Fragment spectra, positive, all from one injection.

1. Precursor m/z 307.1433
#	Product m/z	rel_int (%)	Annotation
1	57.0697	13	C4H9+
2	71.0853	14	C5H11+
3	87.0438	10	C4H7O2+
4	89.0594	21
5	230.0959	13	C17H12N+ (loss of C2H7NO2)
6	234.1272	22	C17H16N+ (loss of C2H3NO2)
7	244.1114	75	C18H14N+ (loss of CH5NO2)
8	245.1149	11
9	290.1169	100	C19H16NO2+ (loss of NH3)
10	291.1204	14
Assignment: C19H19N2O2+; most likely C19H18N2O2 as [M+H]+. No structure assigned. (p = 0.98). tR 9.1 min.
Structure candidates for C19H18N2O2 [M+H]+, most likely first: 0.27 O=C(O)C1Cc2c([nH]c3ccccc23)C(Cc2ccccc2)N1; 0.73 something else

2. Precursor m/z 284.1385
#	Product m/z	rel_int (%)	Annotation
1	70.0649	8
2	89.0594	6
3	130.0647	100	C9H8N+ indolylmethyl (quinolinium)
4	131.0679	6
5	132.0803	9	C9H10N+ (*Cc1c[nH]c2ccccc12)
6	133.0854	5
7	153.0654	6	C7H9N2O2+ (*C1NC(=O)C2CCCN2C1=O)
8	211.1435	4
9	239.1483	3
10	284.1386	15	C16H18N3O2+ (precursor)
Assignment: [M+H]+ of cyclo(L-Trp-L-Pro) (C16H17N3O2); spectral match. O=C1NC(Cc2c[nH]c3ccccc23)C(=O)N2CCCC12 Isomers are not excluded. (Organic acids and derivatives > Carboxylic acids and derivatives). tR 9.1 min.

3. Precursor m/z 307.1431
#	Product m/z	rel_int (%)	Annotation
1	57.0697	14	C4H9+
2	71.0853	14	C5H11+
3	89.0594	22
4	151.0961	11
5	230.0960	12	C17H12N+ (loss of C2H7NO2)
6	234.1272	22	C17H16N+ (loss of C2H3NO2)
7	244.1115	77	C18H14N+ (loss of CH5NO2)
8	245.1149	11
9	290.1169	100	C19H16NO2+ (loss of NH3)
10	291.1201	13
Assignment: C19H19N2O2+; most likely C19H18N2O2 as [M+H]+. No structure assigned. (p = 0.98). tR 9.1 min.
Structure candidates for C19H18N2O2 [M+H]+, most likely first: 0.27 O=C(O)C1Cc2c([nH]c3ccccc23)C(Cc2ccccc2)N1; 0.73 something else

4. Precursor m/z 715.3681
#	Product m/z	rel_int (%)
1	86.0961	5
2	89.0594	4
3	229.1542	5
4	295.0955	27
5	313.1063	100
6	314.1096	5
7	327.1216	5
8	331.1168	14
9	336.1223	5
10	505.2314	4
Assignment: Unassigned. tR 9.1 min.

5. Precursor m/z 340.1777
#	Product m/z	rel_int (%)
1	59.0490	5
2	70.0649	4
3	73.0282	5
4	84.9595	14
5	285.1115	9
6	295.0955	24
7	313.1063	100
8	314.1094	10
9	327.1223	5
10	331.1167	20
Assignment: Unknown. tR 9.1 min.

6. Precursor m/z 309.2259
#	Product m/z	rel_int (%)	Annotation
1	57.0697	11	C4H9+
2	59.0490	100	C3H7O+
3	71.0853	12	C5H11+
4	85.1009	12	C6H13+
5	87.0437	10	C4H7O2+
6	89.0594	42	C4H9O2+
7	101.0593	14	C5H9O2+
8	117.0906	19	C6H13O2+
9	133.0855	12	C6H13O3+
10	151.0961	22	C6H15O4+
Assignment: C15H33O6+; most likely C15H32O6 as [M+H]+. No structure assigned. Class: Organooxygen compounds. (p = 0.98). tR 9.1 min.

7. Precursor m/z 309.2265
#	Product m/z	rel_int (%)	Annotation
1	57.0333	10	C3H5O+
2	57.0697	10	C4H9+
3	59.0490	100	C3H7O+
4	71.0853	10	C5H11+
5	85.1009	9	C6H13+
6	89.0594	35	C4H9O2+
7	101.0594	11	C5H9O2+
8	117.0906	17	C6H13O2+
9	133.0856	9	C6H13O3+
10	151.0960	19	C6H15O4+
Assignment: C15H33O6+; most likely C15H32O6 as [M+H]+. No structure assigned. (p = 0.98). tR 9.1 min.

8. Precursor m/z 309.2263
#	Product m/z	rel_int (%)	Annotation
1	57.0333	11	C3H5O+
2	57.0697	8	C4H9+
3	59.0490	100	C3H7O+
4	71.0853	9	C5H11+
5	85.1009	9	C6H13+
6	89.0594	35	C4H9O2+
7	101.0594	11	C5H9O2+
8	117.0907	20	C6H13O2+
9	133.0855	9	C6H13O3+
10	151.0960	20	C6H15O4+
Assignment: C15H33O6+; most likely C15H32O6 as [M+H]+. No structure assigned. Class: Organooxygen compounds. (p = 0.98). tR 9.2 min.

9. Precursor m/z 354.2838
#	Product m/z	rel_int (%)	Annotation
1	57.0333	9	C3H5O+
2	59.0489	100	C3H7O+
3	87.0437	55	C4H7O2+
4	117.0906	49	C6H13O2+
5	175.1323	13	C9H19O3+
6	269.0422	10
7	283.0577	13
8	309.2262	7	C15H33O6+ (loss of C2H7N)
9	313.1061	27
10	331.1166	6
Assignment: C17H40NO6+; most likely C17H36O6 as [M+NH4]+. No structure assigned. Class: Organooxygen compounds. (p = 0.94). tR 9.2 min.

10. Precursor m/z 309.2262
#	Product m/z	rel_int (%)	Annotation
1	57.0333	10	C3H5O+
2	57.0697	7	C4H9+
3	59.0490	100	C3H7O+
4	71.0853	9	C5H11+
5	85.1009	8	C6H13+
6	89.0594	30	C4H9O2+
7	101.0594	10	C5H9O2+
8	117.0906	18	C6H13O2+
9	133.0855	8	C6H13O3+
10	151.0960	17	C6H15O4+
Assignment: C15H33O6+; most likely C15H32O6 as [M+H]+. No structure assigned. (p = 0.98). tR 9.2 min.

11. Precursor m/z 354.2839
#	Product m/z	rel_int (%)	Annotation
1	57.0333	9	C3H5O+
2	59.0489	100	C3H7O+
3	70.0649	6
4	87.0437	45	C4H7O2+
5	117.0906	52	C6H13O2+
6	175.1323	15	C9H19O3+
7	269.0425	7
8	283.0578	11
9	309.2264	8	C15H33O6+ (loss of C2H7N)
10	313.1057	19
Assignment: C17H40NO6+; most likely C17H36O6 as [M+NH4]+. No structure assigned. (p = 0.96). tR 9.2 min.
Structure candidates for C17H36O6 [M+NH4]+, most likely first: 0.10 CCOCC(C)OCC(C)OCC(C)OCC(C)OCC(C)O; 0.90 something else

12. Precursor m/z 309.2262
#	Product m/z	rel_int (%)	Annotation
1	57.0333	10	C3H5O+
2	57.0697	6	C4H9+
3	59.0490	100	C3H7O+
4	71.0853	7	C5H11+
5	85.1009	6	C6H13+
6	89.0594	24	C4H9O2+
7	101.0594	8	C5H9O2+
8	117.0906	19	C6H13O2+
9	133.0855	6	C6H13O3+
10	151.0961	12	C6H15O4+
Assignment: C15H33O6+; most likely C15H32O6 as [M+H]+. No structure assigned. (p = 0.98). tR 9.2 min.
Structure candidates for C15H32O6 [M+H]+, most likely first: 0.20 PPG (5), CC(O)COC(C)COC(C)COC(C)COC(C)CO; 0.05 CC(O)COC(C)COCC(C)OCC(C)OCC(C)O; 0.75 something else

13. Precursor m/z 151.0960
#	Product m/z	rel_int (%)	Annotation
1	43.0177	14	C2H3O+
2	45.0334	100	C2H5O+
3	59.0490	16	C3H7O+ (loss of C3H8O3)
4	89.0594	61	C4H9O2+ (loss of C2H6O2)
5	107.0852	12
6	109.0644	89
7	109.1008	13
8	123.0800	20
9	123.1164	17
10	126.0137	13
Assignment: The ion is C6H15O4+. Possibly formed in the source. (p = 1.00). tR 9.2 min.

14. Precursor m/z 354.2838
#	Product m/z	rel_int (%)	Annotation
1	57.0333	9	C3H5O+
2	59.0490	100	C3H7O+
3	87.0437	39	C4H7O2+
4	99.0801	5	C6H11O+
5	117.0906	52	C6H13O2+
6	175.1324	16	C9H19O3+
7	283.0578	7
8	309.2265	9	C15H33O6+ (loss of C2H7N)
9	313.1051	13
10	331.0972	8
Assignment: C17H40NO6+; most likely C17H36O6 as [M+NH4]+. No structure assigned. Class: Organooxygen compounds. (p = 0.97). tR 9.2 min.
Structure candidates for C17H36O6 [M+NH4]+, most likely first: 0.10 CCOCC(C)OCC(C)OCC(C)OCC(C)OCC(C)O; 0.90 something else

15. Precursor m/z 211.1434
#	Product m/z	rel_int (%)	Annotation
1	70.0649	37	C4H8N+
2	71.0683	21
3	72.0805	42	C4H10N+
4	86.0597	23	C4H8NO+
5	86.0961	100	C5H12N+
6	87.0994	47
7	140.1429	26	C9H18N+ (loss of C2HNO2)
8	168.1377	20	C10H18NO+ (loss of HNCO)
9	184.1522	19
10	185.1642	38
Assignment: The ion is C11H19N2O2+. (p = 1.00). tR 9.2 min.
Structure candidates for C11H18N2O2 [M+H]+, most likely first: 0.22 Cyclo(proline-leucine), CC(C)CC1NC(=O)C2CCCN2C1=O; 0.78 something else

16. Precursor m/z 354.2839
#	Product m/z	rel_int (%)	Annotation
1	57.0333	9	C3H5O+
2	59.0490	100	C3H7O+
3	87.0437	32	C4H7O2+
4	99.0801	6	C6H11O+
5	117.0906	55	C6H13O2+
6	175.1324	15	C9H19O3+
7	309.2263	8	C15H33O6+ (loss of C2H7N)
8	313.0833	5
9	313.1064	11
10	331.0957	9
Assignment: C17H40NO6+; most likely C17H36O6 as [M+NH4]+. No structure assigned. Class: Organooxygen compounds. (p = 0.97). tR 9.2 min.
Structure candidates for C17H36O6 [M+NH4]+, most likely first: 0.10 CCOCC(C)OCC(C)OCC(C)OCC(C)OCC(C)O; 0.90 something else

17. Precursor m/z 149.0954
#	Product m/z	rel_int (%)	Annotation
1	43.0177	13	C2H3O+
2	45.0334	100	C2H5O+
3	59.0490	16	C3H7O+ (loss of C7H6)
4	89.0594	64
5	107.0851	12	C8H11+ (loss of C2H2O)
6	109.0644	86	C7H9O+ (loss of C3H4)
7	109.1008	15
8	123.0800	22	C8H11O+ (loss of C2H2)
9	123.1165	15
10	126.0138	12
Assignment: The ion is C10H13O+. (p = 1.00). tR 9.2 min.

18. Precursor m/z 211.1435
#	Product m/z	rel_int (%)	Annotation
1	70.0649	28	C4H8N+
2	71.0683	14
3	72.0805	58	C4H10N+
4	86.0597	25	C4H8NO+
5	86.0961	100	C5H12N+
6	87.0994	33
7	140.1429	34	C9H18N+ (loss of C2HNO2)
8	168.1377	25	C10H18NO+ (loss of HNCO)
9	184.1521	13
10	185.1642	55
Assignment: The ion is C11H19N2O2+. Class: Carboxylic acids and derivatives. (p = 1.00). tR 9.2 min.
Structure candidates for C11H18N2O2 [M+H]+, most likely first: 0.22 Cyclo(proline-leucine), CC(C)CC1NC(=O)C2CCCN2C1=O; 0.78 something else

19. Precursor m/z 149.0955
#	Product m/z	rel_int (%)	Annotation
1	43.0177	13	C2H3O+
2	45.0334	100	C2H5O+
3	59.0490	17	C3H7O+ (loss of C7H6)
4	89.0594	66
5	107.0852	13	C8H11+ (loss of C2H2O)
6	109.0644	85	C7H9O+ (loss of C3H4)
7	109.1007	15
8	123.0800	24	C8H11O+ (loss of C2H2)
9	123.1164	15
10	126.0138	12
Assignment: The ion is C10H13O+. (p = 1.00). tR 9.2 min.

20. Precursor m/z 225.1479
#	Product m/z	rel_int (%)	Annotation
1	59.0490	24	C3H7O+
2	71.0490	18	C4H7O+
3	73.0646	100	C4H9O+
4	99.0437	13	C5H7O2+
5	99.0801	18	C6H11O+
6	125.0956	11	C8H13O+
7	127.0749	18	C7H11O2+ (loss of C6H10O)
8	131.1063	16	C7H15O2+ (loss of C6H6O)
9	137.0958	13	C9H13O+ (loss of C4H8O2)
10	207.1375	58	C13H19O2+ (loss of H2O)
Assignment: The ion is C13H21O3+. (p = 1.00). tR 9.2 min.

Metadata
Organism: Archangium primigenium
MS platform: Orbitrap Fusion
Run details: method: Orbitrap Fusion
Data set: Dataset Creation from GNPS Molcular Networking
